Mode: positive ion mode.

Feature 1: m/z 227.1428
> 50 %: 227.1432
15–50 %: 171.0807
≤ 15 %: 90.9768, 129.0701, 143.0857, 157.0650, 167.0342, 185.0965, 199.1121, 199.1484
The ion is C16H19O+. It comes off at 16.3 min.
Annotated peaks: 227.1432 = C16H19O+ precursor | 199.1484 = C15H19+ loss of CO | 199.1121 = C14H15O+ loss of C2H4 | 185.0965 = C13H13O+ loss of C3H6 | 171.0807 = C12H11O+ loss of C4H8 | 157.0650 = C11H9O+ loss of C5H10 | 143.0857 = C11H11+ loss of C5H8O | 129.0701 = C10H9+ loss of C6H10O

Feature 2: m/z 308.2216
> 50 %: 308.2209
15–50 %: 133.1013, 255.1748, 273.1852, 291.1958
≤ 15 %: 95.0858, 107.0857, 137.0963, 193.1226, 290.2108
The ion is C18H30NO3+. It comes off at 16.0 min.
Annotated peaks: 308.2209 = C18H30NO3+ precursor | 291.1958 = C18H27O3+ loss of NH3 | 290.2108 = C18H28NO2+ loss of H2O | 273.1852 = C18H25O2+ loss of H2O + NH3 | 255.1748 = C18H23O+ loss of 2 H2O + NH3 | 193.1226 = C12H17O2+ | 137.0963 = C9H13O+ | 133.1013 = C10H13+ | 107.0857 = C8H11+ | 95.0858 = C7H11+

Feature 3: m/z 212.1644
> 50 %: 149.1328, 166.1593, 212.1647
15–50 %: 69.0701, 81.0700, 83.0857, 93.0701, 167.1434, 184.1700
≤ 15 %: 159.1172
The ion is C12H22NO2+. It comes off at 16.2 min.
Annotated peaks: 212.1647 = C12H22NO2+ precursor | 184.1700 = C11H22NO+ loss of CO | 167.1434 = C11H19O+ loss of CH3NO | 166.1593 = C11H20N+ loss of CH2O2 | 159.1172 = C12H15+ loss of 2 H2O + NH3 | 149.1328 = C11H17+ loss of CH5NO2 | 93.0701 = C7H9+ | 83.0857 = C6H11+ | 81.0700 = C6H9+ | 69.0701 = C5H9+

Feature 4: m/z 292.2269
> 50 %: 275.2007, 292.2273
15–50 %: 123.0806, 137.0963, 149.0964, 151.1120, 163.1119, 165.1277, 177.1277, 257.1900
Ion formula probably C18H30NO2+. It comes off at 16.6 min.
Annotated peaks: 292.2273 = C18H30NO2+ precursor | 275.2007 = C18H27O2+ loss of NH3 | 257.1900 = C18H25O+ loss of H2O + NH3 | 177.1277 = C12H17O+ | 165.1277 = C11H17O+ | 163.1119 = C11H15O+ | 151.1120 = C10H15O+ | 149.0964 = C10H13O+ | 137.0963 = C9H13O+ | 123.0806 = C8H11O+

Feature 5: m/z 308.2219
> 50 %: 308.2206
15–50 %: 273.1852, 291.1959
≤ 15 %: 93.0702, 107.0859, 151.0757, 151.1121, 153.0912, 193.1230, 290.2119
Not annotated. It comes off at 16.2 min.

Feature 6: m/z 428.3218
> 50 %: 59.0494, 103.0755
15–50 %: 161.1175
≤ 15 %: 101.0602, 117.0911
Ion C20H46NO8+, likely [M+NH4]+ of C20H42O8; structure open. Class: Organooxygen compounds. It comes off at 16.2 min.
Annotated peaks: 161.1175 = C8H17O3+ | 117.0911 = C6H13O2+ | 103.0755 = C5H11O2+ | 101.0602 = C5H9O2+ | 59.0494 = C3H7O+
Possible structures for C20H42O8 [M+NH4]+ (probability): CC(O)COC(C)COC(C)COC(C)COC(C)COC(C)COCCO (in silico) (13%) | CC(CO)OCC(C)OCC(C)OCC(C)OCC(C)OCC(C)OCCO (in silico) (4%) | something else (83%)

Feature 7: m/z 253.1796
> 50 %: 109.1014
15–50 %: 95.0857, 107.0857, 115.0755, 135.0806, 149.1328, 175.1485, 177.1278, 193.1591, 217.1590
Level 3: related to the [M+H-H2O]+ ion of 5-hydroxyculmorin, CC1(C)C(O)CCC2(C)C3C(O)CC2(C)C(O)C31, with +O (+15.9949 Da). 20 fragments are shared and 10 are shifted. Ion formula C15H25O3+. The formula is firmer than the structure. It comes off at 16.1 min.
Annotated peaks: 217.1590 = C15H21O+ loss of 2 H2O | 193.1591 = C13H21O+ loss of C2H4O2 | 177.1278 = C12H17O+ loss of C3H8O2 | 175.1485 = C13H19+ loss of C2H6O3 | 149.1328 = C11H17+ | 135.0806 = C9H11O+ | 109.1014 = C8H13+ | 107.0857 = C8H11+ | 95.0857 = C7H11+

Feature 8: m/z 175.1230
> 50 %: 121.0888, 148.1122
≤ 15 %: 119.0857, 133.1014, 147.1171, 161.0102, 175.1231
Ion C11H15N2+, likely [M+H]+ of C11H14N2; structure open. It comes off at 16.3 min.
Annotated peaks: 175.1231 = C11H15N2+ precursor | 148.1122 = C10H14N+ loss of HCN | 133.1014 = C10H13+ loss of CH2N2 | 121.0888 = C8H11N+• | 119.0857 = C9H11+ loss of C2H4N2

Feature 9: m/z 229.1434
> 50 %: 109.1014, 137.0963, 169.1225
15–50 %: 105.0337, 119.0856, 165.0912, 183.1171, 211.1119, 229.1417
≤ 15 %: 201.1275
Ion C12H21O4+, likely [M+H]+ of C12H20O4; structure open. It comes off at 16.6 min.
Annotated peaks: 229.1417 = C12H21O4+ precursor | 169.1225 = C10H17O2+ loss of C2H4O2 | 165.0912 = C10H13O2+ loss of C2H8O2 | 137.0963 = C9H13O+ loss of C3H8O3 | 119.0856 = C9H11+ | 109.1014 = C8H13+ | 105.0337 = C7H5O+

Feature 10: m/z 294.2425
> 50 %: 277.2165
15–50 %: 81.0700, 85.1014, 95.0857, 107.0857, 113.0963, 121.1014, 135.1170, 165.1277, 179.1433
The ion is C18H32NO2+. It comes off at 16.4 min.
Annotated peaks: 277.2165 = C18H29O2+ loss of NH3 | 179.1433 = C12H19O+ | 165.1277 = C11H17O+ | 135.1170 = C10H15+ | 121.1014 = C9H13+ | 113.0963 = C7H13O+ | 107.0857 = C8H11+ | 95.0857 = C7H11+ | 85.1014 = C6H13+ | 81.0700 = C6H9+

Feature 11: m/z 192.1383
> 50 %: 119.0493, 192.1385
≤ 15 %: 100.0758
The ion is C12H18NO+. It comes off at 16.4 min.
Annotated peaks: 192.1385 = C12H18NO+ precursor | 119.0493 = C8H7O+ loss of C4H11N | 100.0758 = C5H10NO+ loss of C7H8

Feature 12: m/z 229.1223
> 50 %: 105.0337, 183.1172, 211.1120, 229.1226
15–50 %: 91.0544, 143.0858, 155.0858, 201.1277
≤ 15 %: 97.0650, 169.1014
The ion is C15H17O2+. It comes off at 16.2 min.
Annotated peaks: 229.1226 = C15H17O2+ precursor | 211.1120 = C15H15O+ loss of H2O | 201.1277 = C14H17O+ loss of CO | 183.1172 = C14H15+ loss of CH2O2 | 169.1014 = C13H13+ loss of C2H4O2 | 155.0858 = C12H11+ loss of C3H6O2 | 143.0858 = C11H11+ loss of C4H6O2 | 105.0337 = C7H5O+ | 97.0650 = C6H9O+ | 91.0544 = C7H7+

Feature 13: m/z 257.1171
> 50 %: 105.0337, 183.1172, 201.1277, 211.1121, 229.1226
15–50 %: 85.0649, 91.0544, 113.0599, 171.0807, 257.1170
The ion is C16H17O3+. It comes off at 16.2 min.
Annotated peaks: 257.1170 = C16H17O3+ precursor | 229.1226 = C15H17O2+ loss of CO | 211.1121 = C15H15O+ loss of CH2O2 | 201.1277 = C14H17O+ loss of C2O2 | 183.1172 = C14H15+ loss of C2H2O3 | 171.0807 = C12H11O+ loss of C4H6O2 | 113.0599 = C6H9O2+ | 105.0337 = C7H5O+ | 91.0544 = C7H7+ | 85.0649 = C5H9O+

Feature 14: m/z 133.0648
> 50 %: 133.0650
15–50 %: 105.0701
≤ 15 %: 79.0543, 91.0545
The ion is C9H9O+. It comes off at 16.3 min.
Annotated peaks: 133.0650 = C9H9O+ precursor | 105.0701 = C8H9+ loss of CO | 91.0545 = C7H7+ loss of C2H2O | 79.0543 = C6H7+ loss of C3H2O

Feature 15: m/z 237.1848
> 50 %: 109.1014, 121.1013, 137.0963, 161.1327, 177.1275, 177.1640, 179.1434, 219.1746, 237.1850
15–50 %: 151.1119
The ion is C15H25O2+. It comes off at 16.6 min.
Annotated peaks: 237.1850 = C15H25O2+ precursor | 219.1746 = C15H23O+ loss of H2O | 179.1434 = C12H19O+ loss of C3H6O | 177.1640 = C13H21+ loss of C2H4O2 | 177.1275 = C12H17O+ loss of C3H8O | 161.1327 = C12H17+ loss of C3H8O2 | 151.1119 = C10H15O+ loss of C5H10O | 137.0963 = C9H13O+ | 121.1013 = C9H13+ | 109.1014 = C8H13+

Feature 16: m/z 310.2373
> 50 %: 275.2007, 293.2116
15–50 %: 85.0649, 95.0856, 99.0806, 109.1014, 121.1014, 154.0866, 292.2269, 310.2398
The ion is C18H32NO3+. It comes off at 16.3 min.
Annotated peaks: 310.2398 = C18H32NO3+ precursor | 293.2116 = C18H29O3+ loss of NH3 | 292.2269 = C18H30NO2+ loss of H2O | 275.2007 = C18H27O2+ loss of H2O + NH3 | 154.0866 = C8H12NO2+ | 121.1014 = C9H13+ | 109.1014 = C8H13+ | 99.0806 = C6H11O+ | 95.0856 = C7H11+ | 85.0649 = C5H9O+

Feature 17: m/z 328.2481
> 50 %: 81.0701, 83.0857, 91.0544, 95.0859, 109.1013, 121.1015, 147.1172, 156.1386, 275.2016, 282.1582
The ion is C18H34NO4+. It comes off at 16.1 min.
Annotated peaks: 275.2016 = C18H27O2+ loss of 2 H2O + NH3 | 156.1386 = C9H18NO+ | 147.1172 = C11H15+ | 121.1015 = C9H13+ | 109.1013 = C8H13+ | 95.0859 = C7H11+ | 91.0544 = C7H7+ | 83.0857 = C6H11+ | 81.0701 = C6H9+

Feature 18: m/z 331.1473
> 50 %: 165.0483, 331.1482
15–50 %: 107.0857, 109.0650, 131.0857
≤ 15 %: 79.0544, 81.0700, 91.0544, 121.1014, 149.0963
Ion formula probably C18H23N2O2S+. It comes off at 16.1 min.
Annotated peaks: 331.1482 = C18H23N2O2S+ precursor | 165.0483 = C8H9N2S+ | 149.0963 = C10H13O+ | 131.0857 = C10H11+ | 121.1014 = C9H13+ | 109.0650 = C7H9O+ | 107.0857 = C8H11+ | 91.0544 = C7H7+ | 81.0700 = C6H9+ | 79.0544 = C6H7+

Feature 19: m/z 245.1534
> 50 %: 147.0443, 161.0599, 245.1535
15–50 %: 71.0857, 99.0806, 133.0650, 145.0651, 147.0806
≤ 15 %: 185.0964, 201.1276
The ion is C16H21O2+. It comes off at 16.3 min.
Annotated peaks: 245.1535 = C16H21O2+ precursor | 201.1276 = C14H17O+ loss of C2H4O | 185.0964 = C13H13O+ loss of C3H8O | 161.0599 = C10H9O2+ loss of C6H12 | 147.0806 = C10H11O+ loss of C6H10O | 147.0443 = C9H7O2+ loss of C7H14 | 145.0651 = C10H9O+ | 133.0650 = C9H9O+ | 99.0806 = C6H11O+ | 71.0857 = C5H11+

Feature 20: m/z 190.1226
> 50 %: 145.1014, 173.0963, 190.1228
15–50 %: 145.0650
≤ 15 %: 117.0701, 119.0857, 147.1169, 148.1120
The ion is C12H16NO+. It comes off at 16.4 min.
Annotated peaks: 190.1228 = C12H16NO+ precursor | 173.0963 = C12H13O+ loss of NH3 | 148.1120 = C10H14N+ loss of C2H2O | 147.1169 = C11H15+ loss of HNCO | 145.1014 = C11H13+ loss of CH3NO | 145.0650 = C10H9O+ loss of C2H7N | 119.0857 = C9H11+ loss of C3H5NO | 117.0701 = C9H9+ loss of C3H7NO

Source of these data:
Mass spectrometer: Q Exactive HF
Sample: material: river surface water; method: LC-HRMS Q Exactive HF, positive mode; extract: solid-phase extraction (HLB disk), acetonitrile/water 10:90; setting: river, Luxembourg monitoring
Study: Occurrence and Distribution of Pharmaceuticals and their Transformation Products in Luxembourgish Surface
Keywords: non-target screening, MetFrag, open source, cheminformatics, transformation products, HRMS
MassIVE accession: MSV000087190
